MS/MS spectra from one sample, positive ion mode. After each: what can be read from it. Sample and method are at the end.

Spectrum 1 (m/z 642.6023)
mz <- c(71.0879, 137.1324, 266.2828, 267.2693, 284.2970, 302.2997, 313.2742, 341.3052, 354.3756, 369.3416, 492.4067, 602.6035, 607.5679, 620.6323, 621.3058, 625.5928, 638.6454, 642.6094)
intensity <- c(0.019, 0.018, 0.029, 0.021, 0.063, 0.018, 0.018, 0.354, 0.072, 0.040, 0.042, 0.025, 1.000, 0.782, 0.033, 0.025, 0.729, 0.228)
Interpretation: Level 3: DG 18:0_18:0 | C39H76O5 | [M+NH4]+. Elutes at 8.9 min.
Peaks:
- 284.2970 C18H38NO+
- 341.3052 C21H41O3+
- 354.3756 C23H48NO+
- 607.5679 C39H75O4+ (H2O + NH3 lost)
- 642.6094 C39H80NO5+ (precursor)

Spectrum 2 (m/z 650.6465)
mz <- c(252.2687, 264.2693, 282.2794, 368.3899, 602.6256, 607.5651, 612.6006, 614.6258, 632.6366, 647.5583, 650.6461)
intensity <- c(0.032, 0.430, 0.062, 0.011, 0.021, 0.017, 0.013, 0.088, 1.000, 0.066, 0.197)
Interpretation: [M+H]+ of Cer 18:1;O2/24:0, C42H83NO3 (rule-based lipid annotation). Elutes at 8.9 min.
Peaks:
- 264.2693 C18H34N+
- 282.2794 C18H36NO+
- 614.6258 C42H80NO+ (2 H2O lost)
- 632.6366 C42H82NO2+ (H2O lost)
- 650.6461 C42H84NO3+ (precursor)

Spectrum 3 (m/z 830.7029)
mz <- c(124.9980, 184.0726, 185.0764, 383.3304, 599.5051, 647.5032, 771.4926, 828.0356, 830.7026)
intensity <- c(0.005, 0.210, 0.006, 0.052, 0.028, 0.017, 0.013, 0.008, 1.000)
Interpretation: Lipid: PC O-40:1 (C48H96NO7P, [M+H]+). Elutes at 9.1 min.
Peaks:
- 184.0726 C5H15NO4P+
- 383.3304 C27H43O+
- 647.5032 C36H72O7P+
- 830.7026 C48H97NO7P+ (precursor)

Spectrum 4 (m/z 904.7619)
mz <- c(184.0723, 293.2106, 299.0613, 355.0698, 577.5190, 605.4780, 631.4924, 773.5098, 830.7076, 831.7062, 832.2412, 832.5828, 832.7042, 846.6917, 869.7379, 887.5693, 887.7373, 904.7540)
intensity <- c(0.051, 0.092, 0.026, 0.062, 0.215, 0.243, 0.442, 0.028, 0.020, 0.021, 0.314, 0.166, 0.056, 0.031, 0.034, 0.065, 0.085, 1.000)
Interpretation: Tentative composition C55H102NO8+. Elutes at 9.1 min.
Peaks:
- 184.0723 C9H12O4+•
- 293.2106 C18H29O3+
- 577.5190 C37H69O4+
- 605.4780 C37H65O6+
- 631.4924 C39H67O6+
- 831.7062 C52H95O7+ (C3H7NO lost)
- 832.7042 C51H94NO7+ (C4H8O lost)
- 887.7373 C55H99O8+ (NH3 lost)
- 904.7540 C55H102NO8+ (precursor)

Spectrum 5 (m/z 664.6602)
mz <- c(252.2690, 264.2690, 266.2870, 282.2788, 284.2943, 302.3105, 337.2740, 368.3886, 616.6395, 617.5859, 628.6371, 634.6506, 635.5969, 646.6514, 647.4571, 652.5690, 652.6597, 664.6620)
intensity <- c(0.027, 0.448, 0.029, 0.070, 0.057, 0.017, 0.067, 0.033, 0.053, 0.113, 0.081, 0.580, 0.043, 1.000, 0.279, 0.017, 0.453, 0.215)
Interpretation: Lipid: Cer 18:1;O2/25:0 (C43H85NO3, [M+H]+). Double-bond positions are not determined. Elutes at 9.1 min.
Peaks:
- 264.2690 C18H34N+
- 282.2788 C18H36NO+
- 284.2943 C18H38NO+
- 337.2740 C21H37O3+
- 616.6395 C42H82NO+ (CH4O2 lost)
- 628.6371 C43H82NO+ (2 H2O lost)
- 634.6506 C42H84NO2+ (CH2O lost)
- 646.6514 C43H84NO2+ (H2O lost)
- 664.6620 C43H86NO3+ (precursor)

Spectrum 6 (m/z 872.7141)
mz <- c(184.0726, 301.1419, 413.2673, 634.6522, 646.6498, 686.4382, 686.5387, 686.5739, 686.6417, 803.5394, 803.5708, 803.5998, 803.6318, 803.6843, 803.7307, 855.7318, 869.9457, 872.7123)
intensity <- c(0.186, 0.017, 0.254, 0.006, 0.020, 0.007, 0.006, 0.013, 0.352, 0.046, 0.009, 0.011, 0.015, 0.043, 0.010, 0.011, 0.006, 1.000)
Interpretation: Fragments are those of a phosphatidylcholine. Mass fits PC 42:1, C50H98NO8P, as [M+H]+. Only the total of carbons and double bonds is known. Elutes at 9.1 min.
Peaks:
- 184.0726 C5H15NO4P+
- 646.6498 C43H84NO2+
- 803.6843 C47H96O7P+ (C3H3NO lost)
- 872.7123 C50H99NO8P+ (precursor)

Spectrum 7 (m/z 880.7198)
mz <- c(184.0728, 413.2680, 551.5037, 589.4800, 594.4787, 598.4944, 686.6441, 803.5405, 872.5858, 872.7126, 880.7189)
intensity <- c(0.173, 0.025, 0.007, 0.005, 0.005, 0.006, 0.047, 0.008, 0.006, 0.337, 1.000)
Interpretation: Lipid: PC O-44:4 (C52H98NO7P, [M+H]+). Sum composition; the individual chains are not resolved. Elutes at 9.1 min.
Peaks:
- 184.0728 C5H15NO4P+
- 686.6441 C45H84NO3+
- 880.7189 C52H99NO7P+ (precursor)

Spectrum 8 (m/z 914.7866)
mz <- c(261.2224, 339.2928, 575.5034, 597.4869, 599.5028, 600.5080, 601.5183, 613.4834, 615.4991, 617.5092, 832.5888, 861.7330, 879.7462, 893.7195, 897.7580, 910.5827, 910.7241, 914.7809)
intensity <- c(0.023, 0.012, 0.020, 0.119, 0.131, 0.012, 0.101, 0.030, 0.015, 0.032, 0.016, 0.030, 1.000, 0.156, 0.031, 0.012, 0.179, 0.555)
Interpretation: C57H104NO7+; most likely C57H100O7 as [M+NH4]+. No structure assigned. Elutes at 9.1 min.
Peaks:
- 597.4869 C39H65O4+
- 599.5028 C39H67O4+
- 601.5183 C39H69O4+
- 879.7462 C57H99O6+ (H2O + NH3 lost)
- 914.7809 C57H104NO7+ (precursor)

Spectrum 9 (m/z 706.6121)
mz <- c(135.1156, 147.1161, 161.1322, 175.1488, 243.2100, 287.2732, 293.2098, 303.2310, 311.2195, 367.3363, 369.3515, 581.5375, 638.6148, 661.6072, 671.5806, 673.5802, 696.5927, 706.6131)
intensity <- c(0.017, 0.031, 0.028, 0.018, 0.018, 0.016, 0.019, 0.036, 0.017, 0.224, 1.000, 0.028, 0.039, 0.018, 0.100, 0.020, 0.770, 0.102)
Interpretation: Lipid CE 20:4;O (C47H76O3, [M+NH4]+); chains and positions are not fixed. Elutes at 9.3 min.
Peaks:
- 367.3363 C27H43+
- 369.3515 C27H45+
- 671.5806 C47H75O2+ (H2O + NH3 lost)
- 706.6131 C47H80NO3+ (precursor)

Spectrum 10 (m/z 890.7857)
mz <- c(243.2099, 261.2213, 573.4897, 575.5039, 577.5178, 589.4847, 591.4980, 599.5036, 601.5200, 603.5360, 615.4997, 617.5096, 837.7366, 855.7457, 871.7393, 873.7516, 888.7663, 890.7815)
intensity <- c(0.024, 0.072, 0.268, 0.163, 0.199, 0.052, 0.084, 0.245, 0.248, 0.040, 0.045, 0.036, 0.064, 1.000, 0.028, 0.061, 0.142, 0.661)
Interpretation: C55H104NO7+; most likely C55H100O7 as [M+NH4]+. No structure assigned. Elutes at 9.3 min.
Peaks:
- 261.2213 C18H29O+
- 573.4897 C37H65O4+
- 575.5039 C37H67O4+
- 577.5178 C37H69O4+
- 589.4847 C37H65O5+
- 591.4980 C37H67O5+
- 601.5200 C39H69O4+
- 837.7366 C55H97O5+ (2 H2O + NH3 lost)
- 855.7457 C55H99O6+ (H2O + NH3 lost)
- 873.7516 C55H101O7+ (NH3 lost)
- 890.7815 C55H104NO7+ (precursor)

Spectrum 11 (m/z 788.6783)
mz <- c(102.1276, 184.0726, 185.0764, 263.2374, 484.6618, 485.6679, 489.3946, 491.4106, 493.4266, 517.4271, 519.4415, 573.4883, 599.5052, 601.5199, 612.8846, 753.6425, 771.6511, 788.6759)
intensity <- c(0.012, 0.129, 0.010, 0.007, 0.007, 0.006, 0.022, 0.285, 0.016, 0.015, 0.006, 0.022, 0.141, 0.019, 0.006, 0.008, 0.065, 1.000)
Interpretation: Lipid: TG 46:4 (C49H86O6, [M+NH4]+). Elutes at 9.5 min.
Peaks:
- 102.1276 C6H16N+
- 489.3946 C31H53O4+
- 491.4106 C31H55O4+
- 493.4266 C31H57O4+
- 517.4271 C33H57O4+
- 573.4883 C37H65O4+
- 599.5052 C39H67O4+
- 601.5199 C39H69O4+
- 771.6511 C49H87O6+ (NH3 lost)
- 788.6759 C49H90NO6+ (precursor)

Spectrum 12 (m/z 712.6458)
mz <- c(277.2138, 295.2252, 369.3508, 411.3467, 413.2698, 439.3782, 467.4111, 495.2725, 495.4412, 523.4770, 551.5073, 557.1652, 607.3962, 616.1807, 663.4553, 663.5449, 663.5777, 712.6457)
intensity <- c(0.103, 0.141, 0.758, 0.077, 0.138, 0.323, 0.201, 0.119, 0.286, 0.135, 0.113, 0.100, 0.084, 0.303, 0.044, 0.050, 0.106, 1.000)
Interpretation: Level 3: TG 40:0 | C43H82O6 | [M+NH4]+. Elutes at 9.5 min.
Peaks:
- 295.2252 C18H31O3+
- 369.3508 C27H45+
- 411.3467 C25H47O4+
- 439.3782 C27H51O4+
- 467.4111 C29H55O4+
- 495.4412 C31H59O4+
- 551.5073 C35H67O4+
- 712.6457 C43H86NO6+ (precursor)

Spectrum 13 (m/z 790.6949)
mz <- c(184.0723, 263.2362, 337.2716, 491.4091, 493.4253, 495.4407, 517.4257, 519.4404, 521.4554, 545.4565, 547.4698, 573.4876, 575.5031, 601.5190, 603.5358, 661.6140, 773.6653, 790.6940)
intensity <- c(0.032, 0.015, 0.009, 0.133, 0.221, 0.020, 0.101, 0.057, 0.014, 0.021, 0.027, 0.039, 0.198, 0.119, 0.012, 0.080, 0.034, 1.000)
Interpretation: triacylglycerol; TG 46:3; C49H88O6; [M+NH4]+. Elutes at 9.7 min.
Peaks:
- 263.2362 C18H31O+
- 337.2716 C21H37O3+
- 491.4091 C31H55O4+
- 493.4253 C31H57O4+
- 495.4407 C31H59O4+
- 517.4257 C33H57O4+
- 519.4404 C33H59O4+
- 521.4554 C33H61O4+
- 545.4565 C35H61O4+
- 547.4698 C35H63O4+
- 573.4876 C37H65O4+
- 575.5031 C37H67O4+
- 601.5190 C39H69O4+
- 603.5358 C39H71O4+
- 661.6140 C43H81O4+
- 773.6653 C49H89O6+ (NH3 lost)
- 790.6940 C49H92NO6+ (precursor)

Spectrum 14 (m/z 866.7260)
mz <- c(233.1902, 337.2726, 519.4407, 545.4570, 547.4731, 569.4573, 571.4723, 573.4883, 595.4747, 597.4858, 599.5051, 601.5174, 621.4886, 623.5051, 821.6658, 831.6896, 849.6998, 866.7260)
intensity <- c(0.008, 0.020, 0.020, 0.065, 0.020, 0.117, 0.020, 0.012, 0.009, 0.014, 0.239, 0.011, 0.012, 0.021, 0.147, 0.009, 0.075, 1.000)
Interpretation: Lipid: TG 52:7 (C55H92O6, [M+NH4]+). Elutes at 9.8 min.
Peaks:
- 337.2726 C21H37O3+
- 519.4407 C33H59O4+
- 545.4570 C35H61O4+
- 547.4731 C35H63O4+
- 569.4573 C37H61O4+
- 571.4723 C37H63O4+
- 573.4883 C37H65O4+
- 597.4858 C39H65O4+
- 599.5051 C39H67O4+
- 601.5174 C39H69O4+
- 621.4886 C41H65O4+
- 623.5051 C41H67O4+
- 821.6658 C53H89O6+ (C2H7N lost)
- 849.6998 C55H93O6+ (NH3 lost)
- 866.7260 C55H96NO6+ (precursor)

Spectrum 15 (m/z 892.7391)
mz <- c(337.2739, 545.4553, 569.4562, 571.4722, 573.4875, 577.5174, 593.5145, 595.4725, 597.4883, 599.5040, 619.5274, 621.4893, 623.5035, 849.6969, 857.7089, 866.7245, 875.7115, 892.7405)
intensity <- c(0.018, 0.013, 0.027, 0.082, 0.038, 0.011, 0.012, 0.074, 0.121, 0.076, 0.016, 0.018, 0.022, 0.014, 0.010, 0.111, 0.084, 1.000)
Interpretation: Ion formula C57H98NO6+; adduct and structure open. Likely class: Glycerolipids. Elutes at 9.8 min.
Peaks:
- 337.2739 C21H37O3+
- 545.4553 C35H61O4+
- 569.4562 C37H61O4+
- 571.4722 C37H63O4+
- 573.4875 C37H65O4+
- 577.5174 C37H69O4+
- 593.5145 C37H69O5+
- 595.4725 C39H63O4+
- 597.4883 C39H65O4+
- 599.5040 C39H67O4+
- 619.5274 C39H71O5+
- 621.4893 C41H65O4+
- 623.5035 C41H67O4+
- 849.6969 C55H93O6+ (C2H5N lost)
- 866.7245 C55H96NO6+ (C2H2 lost)
- 875.7115 C57H95O6+ (NH3 lost)
- 892.7405 C57H98NO6+ (precursor)

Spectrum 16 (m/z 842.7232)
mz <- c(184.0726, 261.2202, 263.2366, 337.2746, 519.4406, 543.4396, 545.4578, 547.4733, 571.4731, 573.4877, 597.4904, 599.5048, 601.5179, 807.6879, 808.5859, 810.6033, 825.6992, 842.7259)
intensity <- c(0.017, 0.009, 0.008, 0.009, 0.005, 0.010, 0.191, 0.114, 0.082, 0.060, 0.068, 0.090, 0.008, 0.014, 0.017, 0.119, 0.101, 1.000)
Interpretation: Level 3: TG 50:5 | C53H92O6 | [M+NH4]+. Elutes at 9.8 min.
Peaks:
- 261.2202 C18H29O+
- 337.2746 C21H37O3+
- 543.4396 C35H59O4+
- 545.4578 C35H61O4+
- 547.4733 C35H63O4+
- 571.4731 C37H63O4+
- 573.4877 C37H65O4+
- 597.4904 C39H65O4+
- 599.5048 C39H67O4+
- 807.6879 C53H91O5+ (H2O + NH3 lost)
- 825.6992 C53H93O6+ (NH3 lost)
- 842.7259 C53H96NO6+ (precursor)

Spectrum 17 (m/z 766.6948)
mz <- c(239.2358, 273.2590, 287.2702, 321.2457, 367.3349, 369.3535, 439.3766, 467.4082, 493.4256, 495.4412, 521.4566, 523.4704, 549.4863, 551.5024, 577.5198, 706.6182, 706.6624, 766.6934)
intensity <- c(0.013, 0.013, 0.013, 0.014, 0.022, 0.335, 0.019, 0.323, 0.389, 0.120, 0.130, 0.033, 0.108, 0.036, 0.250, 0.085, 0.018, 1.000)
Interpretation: Lipid: TG 44:1 (C47H88O6, [M+NH4]+). Elutes at 9.9 min.
Peaks:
- 367.3349 C27H43+
- 369.3535 C27H45+
- 439.3766 C27H51O4+
- 467.4082 C29H55O4+
- 493.4256 C31H57O4+
- 495.4412 C31H59O4+
- 521.4566 C33H61O4+
- 523.4704 C33H63O4+
- 549.4863 C35H65O4+
- 551.5024 C35H67O4+
- 577.5198 C37H69O4+
- 766.6934 C47H92NO6+ (precursor)

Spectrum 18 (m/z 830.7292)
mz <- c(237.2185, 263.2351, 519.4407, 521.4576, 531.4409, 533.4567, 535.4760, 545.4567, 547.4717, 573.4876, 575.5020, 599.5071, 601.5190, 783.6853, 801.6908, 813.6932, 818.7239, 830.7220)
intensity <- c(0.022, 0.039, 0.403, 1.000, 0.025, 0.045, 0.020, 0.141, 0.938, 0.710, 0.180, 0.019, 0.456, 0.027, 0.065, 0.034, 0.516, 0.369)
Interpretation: Ion formula C52H96NO6+; adduct and structure open. Elutes at 9.9 min.
Peaks:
- 519.4407 C33H59O4+
- 521.4576 C33H61O4+
- 533.4567 C34H61O4+
- 545.4567 C35H61O4+
- 547.4717 C35H63O4+
- 573.4876 C37H65O4+
- 575.5020 C37H67O4+
- 601.5190 C39H69O4+
- 830.7220 C52H96NO6+ (precursor)

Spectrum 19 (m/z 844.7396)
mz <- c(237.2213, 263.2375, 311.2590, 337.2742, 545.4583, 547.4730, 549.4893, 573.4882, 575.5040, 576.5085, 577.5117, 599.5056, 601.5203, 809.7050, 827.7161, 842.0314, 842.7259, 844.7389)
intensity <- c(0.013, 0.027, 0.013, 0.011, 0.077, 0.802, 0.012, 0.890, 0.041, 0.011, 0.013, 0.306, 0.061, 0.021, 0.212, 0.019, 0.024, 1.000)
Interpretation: triacylglycerol; TG 50:4; C53H94O6; [M+NH4]+. Elutes at 10.0 min.
Peaks:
- 545.4583 C35H61O4+
- 547.4730 C35H63O4+
- 573.4882 C37H65O4+
- 575.5040 C37H67O4+
- 599.5056 C39H67O4+
- 601.5203 C39H69O4+
- 827.7161 C53H95O6+ (NH3 lost)
- 844.7389 C53H98NO6+ (precursor)

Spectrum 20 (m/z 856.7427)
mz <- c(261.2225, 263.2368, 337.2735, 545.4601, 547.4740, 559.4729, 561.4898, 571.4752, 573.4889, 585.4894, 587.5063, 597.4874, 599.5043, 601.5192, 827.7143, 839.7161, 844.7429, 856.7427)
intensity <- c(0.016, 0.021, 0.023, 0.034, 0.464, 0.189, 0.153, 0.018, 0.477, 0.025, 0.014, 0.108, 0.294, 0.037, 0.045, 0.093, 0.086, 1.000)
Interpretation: Lipid: TG 51:5 (C54H94O6, [M+NH4]+). Elutes at 10.0 min.
Peaks:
- 263.2368 C18H31O+
- 337.2735 C21H37O3+
- 545.4601 C35H61O4+
- 547.4740 C35H63O4+
- 559.4729 C36H63O4+
- 561.4898 C36H65O4+
- 573.4889 C37H65O4+
- 585.4894 C38H65O4+
- 597.4874 C39H65O4+
- 599.5043 C39H67O4+
- 601.5192 C39H69O4+
- 827.7143 C53H95O6+ (CH3N lost)
- 839.7161 C54H95O6+ (NH3 lost)
- 856.7427 C54H98NO6+ (precursor)

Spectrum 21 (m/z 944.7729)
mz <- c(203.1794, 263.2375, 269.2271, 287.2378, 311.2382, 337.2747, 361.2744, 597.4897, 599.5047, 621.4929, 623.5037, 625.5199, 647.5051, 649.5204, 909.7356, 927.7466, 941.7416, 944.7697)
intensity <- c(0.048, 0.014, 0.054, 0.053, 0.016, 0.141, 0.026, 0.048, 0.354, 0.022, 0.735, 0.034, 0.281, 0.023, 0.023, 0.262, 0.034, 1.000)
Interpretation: Lipid: TG 58:10 (C61H98O6, [M+NH4]+). Elutes at 10.0 min.
Peaks:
- 203.1794 C15H23+
- 269.2271 C20H29+
- 287.2378 C20H31O+
- 337.2747 C21H37O3+
- 597.4897 C39H65O4+
- 599.5047 C39H67O4+
- 623.5037 C41H67O4+
- 625.5199 C41H69O4+
- 647.5051 C43H67O4+
- 927.7466 C61H99O6+ (NH3 lost)
- 944.7697 C61H102NO6+ (precursor)

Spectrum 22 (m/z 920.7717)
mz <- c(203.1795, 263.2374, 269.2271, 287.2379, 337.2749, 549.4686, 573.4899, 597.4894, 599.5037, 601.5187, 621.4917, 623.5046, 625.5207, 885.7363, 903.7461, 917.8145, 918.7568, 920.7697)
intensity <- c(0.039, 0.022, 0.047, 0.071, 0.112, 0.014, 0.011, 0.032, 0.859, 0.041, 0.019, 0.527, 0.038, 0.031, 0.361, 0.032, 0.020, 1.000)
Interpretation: Lipid: TG 56:8 (C59H98O6, [M+NH4]+). Sum composition; the individual chains are not resolved. Elutes at 10.0 min.
Peaks:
- 203.1795 C15H23+
- 269.2271 C20H29+
- 287.2379 C20H31O+
- 337.2749 C21H37O3+
- 599.5037 C39H67O4+
- 601.5187 C39H69O4+
- 623.5046 C41H67O4+
- 625.5207 C41H69O4+
- 903.7461 C59H99O6+ (NH3 lost)
- 920.7697 C59H102NO6+ (precursor)

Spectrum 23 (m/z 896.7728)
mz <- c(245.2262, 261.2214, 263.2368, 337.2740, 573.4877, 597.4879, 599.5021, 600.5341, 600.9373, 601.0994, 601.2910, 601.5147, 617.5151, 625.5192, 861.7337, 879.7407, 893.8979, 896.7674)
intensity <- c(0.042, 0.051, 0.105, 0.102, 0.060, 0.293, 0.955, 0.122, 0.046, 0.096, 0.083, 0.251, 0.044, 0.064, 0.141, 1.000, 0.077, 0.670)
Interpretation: [M+NH4]+ of TG 54:6, C57H98O6 (rule-based lipid annotation). Elutes at 10.1 min.
Peaks:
- 245.2262 C18H29+
- 261.2214 C18H29O+
- 263.2368 C18H31O+
- 337.2740 C21H37O3+
- 573.4877 C37H65O4+
- 597.4879 C39H65O4+
- 599.5021 C39H67O4+
- 600.5341 C39H70NO3+
- 617.5151 C39H69O5+
- 625.5192 C41H69O4+
- 861.7337 C57H97O5+ (H2O + NH3 lost)
- 879.7407 C57H99O6+ (NH3 lost)
- 896.7674 C57H102NO6+ (precursor)

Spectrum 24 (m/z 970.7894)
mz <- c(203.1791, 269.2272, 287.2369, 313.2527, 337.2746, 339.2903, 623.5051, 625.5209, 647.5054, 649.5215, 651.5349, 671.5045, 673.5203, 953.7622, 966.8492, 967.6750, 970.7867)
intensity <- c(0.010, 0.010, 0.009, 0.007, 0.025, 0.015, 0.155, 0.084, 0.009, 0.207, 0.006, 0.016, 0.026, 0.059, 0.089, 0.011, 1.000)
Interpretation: Level 3: TG 60:11 | C63H100O6 | [M+NH4]+. Elutes at 10.1 min.
Peaks:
- 203.1791 C15H23+
- 269.2272 C20H29+
- 287.2369 C20H31O+
- 337.2746 C21H37O3+
- 339.2903 C21H39O3+
- 623.5051 C41H67O4+
- 625.5209 C41H69O4+
- 647.5054 C43H67O4+
- 649.5215 C43H69O4+
- 671.5045 C45H67O4+
- 673.5203 C45H69O4+
- 953.7622 C63H101O6+ (NH3 lost)
- 970.7867 C63H104NO6+ (precursor)

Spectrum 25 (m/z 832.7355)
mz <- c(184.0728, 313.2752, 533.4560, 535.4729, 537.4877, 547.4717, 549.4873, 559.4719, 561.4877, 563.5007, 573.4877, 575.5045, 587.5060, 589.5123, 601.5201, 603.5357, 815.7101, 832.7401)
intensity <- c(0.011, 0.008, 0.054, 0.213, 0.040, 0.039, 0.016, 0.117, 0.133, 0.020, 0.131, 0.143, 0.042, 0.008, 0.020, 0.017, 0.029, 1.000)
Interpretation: triacylglycerol; TG 49:3; C52H94O6; [M+NH4]+. Elutes at 10.1 min.
Peaks:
- 533.4560 C34H61O4+
- 535.4729 C34H63O4+
- 537.4877 C34H65O4+
- 547.4717 C35H63O4+
- 549.4873 C35H65O4+
- 559.4719 C36H63O4+
- 561.4877 C36H65O4+
- 563.5007 C36H67O4+
- 573.4877 C37H65O4+
- 575.5045 C37H67O4+
- 587.5060 C38H67O4+
- 601.5201 C39H69O4+
- 603.5357 C39H71O4+
- 815.7101 C52H95O6+ (NH3 lost)
- 832.7401 C52H98NO6+ (precursor)

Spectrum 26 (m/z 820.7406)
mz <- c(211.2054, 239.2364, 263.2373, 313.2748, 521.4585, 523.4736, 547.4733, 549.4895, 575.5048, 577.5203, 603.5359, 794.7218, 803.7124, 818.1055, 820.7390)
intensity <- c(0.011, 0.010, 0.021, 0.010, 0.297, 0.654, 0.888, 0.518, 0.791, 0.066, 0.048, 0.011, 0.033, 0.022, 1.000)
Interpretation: Lipid: TG 48:2 (C51H94O6, [M+NH4]+). Sum composition; the individual chains are not resolved. Elutes at 10.2 min.
Peaks:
- 521.4585 C33H61O4+
- 523.4736 C33H63O4+
- 547.4733 C35H63O4+
- 549.4895 C35H65O4+
- 575.5048 C37H67O4+
- 577.5203 C37H69O4+
- 603.5359 C39H71O4+
- 820.7390 C51H98NO6+ (precursor)

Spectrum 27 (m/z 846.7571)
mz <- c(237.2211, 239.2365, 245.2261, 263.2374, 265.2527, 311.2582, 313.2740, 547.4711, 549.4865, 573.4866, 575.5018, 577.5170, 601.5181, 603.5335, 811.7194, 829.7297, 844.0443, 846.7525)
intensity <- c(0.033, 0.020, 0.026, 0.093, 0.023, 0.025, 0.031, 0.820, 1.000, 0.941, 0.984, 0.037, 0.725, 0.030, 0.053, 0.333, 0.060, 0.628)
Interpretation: [M+NH4]+ of TG 50:3, C53H96O6 (rule-based lipid annotation). Elutes at 10.2 min.
Peaks:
- 263.2374 C18H31O+
- 547.4711 C35H63O4+
- 549.4865 C35H65O4+
- 573.4866 C37H65O4+
- 575.5018 C37H67O4+
- 601.5181 C39H69O4+
- 811.7194 C53H95O5+ (H2O + NH3 lost)
- 829.7297 C53H97O6+ (NH3 lost)
- 846.7525 C53H100NO6+ (precursor)

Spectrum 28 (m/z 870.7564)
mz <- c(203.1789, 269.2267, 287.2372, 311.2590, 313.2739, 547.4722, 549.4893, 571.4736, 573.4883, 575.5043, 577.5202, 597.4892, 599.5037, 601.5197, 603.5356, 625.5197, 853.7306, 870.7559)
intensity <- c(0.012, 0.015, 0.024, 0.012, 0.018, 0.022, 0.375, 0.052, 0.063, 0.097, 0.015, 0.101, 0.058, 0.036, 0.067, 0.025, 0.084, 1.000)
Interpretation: triacylglycerol; TG 52:5; C55H96O6; [M+NH4]+. Elutes at 10.2 min.
Peaks:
- 287.2372 C20H31O+
- 313.2739 C19H37O3+
- 547.4722 C35H63O4+
- 549.4893 C35H65O4+
- 571.4736 C37H63O4+
- 573.4883 C37H65O4+
- 575.5043 C37H67O4+
- 597.4892 C39H65O4+
- 599.5037 C39H67O4+
- 601.5197 C39H69O4+
- 603.5356 C39H71O4+
- 625.5197 C41H69O4+
- 853.7306 C55H97O6+ (NH3 lost)
- 870.7559 C55H100NO6+ (precursor)

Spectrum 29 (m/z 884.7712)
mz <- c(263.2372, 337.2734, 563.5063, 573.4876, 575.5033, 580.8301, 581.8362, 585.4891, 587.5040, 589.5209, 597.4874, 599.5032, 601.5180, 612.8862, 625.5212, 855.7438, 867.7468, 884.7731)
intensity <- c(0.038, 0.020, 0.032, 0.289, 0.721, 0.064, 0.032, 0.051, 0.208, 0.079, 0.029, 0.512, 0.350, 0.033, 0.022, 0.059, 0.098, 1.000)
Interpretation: [M+NH4]+ of TG 53:5, C56H98O6 (rule-based lipid annotation). Sum composition; the individual chains are not resolved. Elutes at 10.2 min.
Peaks:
- 263.2372 C18H31O+
- 573.4876 C37H65O4+
- 575.5033 C37H67O4+
- 585.4891 C38H65O4+
- 587.5040 C38H67O4+
- 589.5209 C38H69O4+
- 597.4874 C39H65O4+
- 599.5032 C39H67O4+
- 601.5180 C39H69O4+
- 855.7438 C55H99O6+ (CH3N lost)
- 867.7468 C56H99O6+ (NH3 lost)
- 884.7731 C56H102NO6+ (precursor)

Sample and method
Organism or sample type: Mus musculus
Study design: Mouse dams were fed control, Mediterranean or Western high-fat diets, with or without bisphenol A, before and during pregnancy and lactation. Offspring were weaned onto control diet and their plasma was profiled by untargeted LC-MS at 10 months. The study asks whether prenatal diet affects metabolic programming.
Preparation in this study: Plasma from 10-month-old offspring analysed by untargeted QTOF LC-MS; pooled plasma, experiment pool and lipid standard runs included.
Sample metadata: treatment: maternal control diet plus BPA; time: 10 months; material: plasma
Dataset: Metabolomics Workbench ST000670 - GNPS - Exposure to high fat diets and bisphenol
